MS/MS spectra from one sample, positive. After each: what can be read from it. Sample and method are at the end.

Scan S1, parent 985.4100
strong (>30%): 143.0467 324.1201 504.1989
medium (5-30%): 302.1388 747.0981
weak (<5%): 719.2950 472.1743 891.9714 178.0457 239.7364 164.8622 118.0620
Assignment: Not annotated. Retention 391 s.

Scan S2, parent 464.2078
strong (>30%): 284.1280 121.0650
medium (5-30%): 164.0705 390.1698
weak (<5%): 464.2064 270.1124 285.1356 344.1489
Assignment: Ion formula C27H30NO6+; adduct and structure open. Confidence 0.90. Retention 391 s.

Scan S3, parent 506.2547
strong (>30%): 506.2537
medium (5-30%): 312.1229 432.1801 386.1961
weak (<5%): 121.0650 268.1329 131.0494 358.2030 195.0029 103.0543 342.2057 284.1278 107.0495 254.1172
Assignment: Peaks explained: 432.1801 C26H26NO5+, 386.1961 C22H28NO5+, 312.1229 C18H18NO4+, 268.1329 C17H18NO2+, 131.0494 C9H7O+, 121.0650 C8H9O+. C30H36NO6+; most likely C30H35NO6 as [M+H]+. No structure assigned. Class: Quinolines and derivatives. Confidence 0.91. Retention 390 s.

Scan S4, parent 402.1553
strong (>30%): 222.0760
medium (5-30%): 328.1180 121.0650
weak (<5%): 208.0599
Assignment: Fragment formulas: 328.1180 C18H18NO5+, 222.0760 C11H12NO4+, 208.0599 C10H10NO4+, 121.0650 C8H9O+. C21H24NO7+; most likely C21H23NO7 as [M+H]+. No structure assigned. Confidence 0.98. Retention 391 s.

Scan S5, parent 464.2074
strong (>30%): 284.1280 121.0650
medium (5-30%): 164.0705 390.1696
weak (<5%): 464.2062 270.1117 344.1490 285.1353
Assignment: Peaks explained: 390.1696 C24H24NO4+, 284.1280 C17H18NO3+, 164.0705 C9H10NO2+, 121.0650 C8H9O+. Ion formula C27H30NO6+; adduct and structure open. Confidence 0.90. Retention 392 s.

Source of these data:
Species: Osmanthus fragrans
Mass spectrometer: Orbitrap Fusion
Material: leaf
Setting: botanical garden, adult live plants
Dataset: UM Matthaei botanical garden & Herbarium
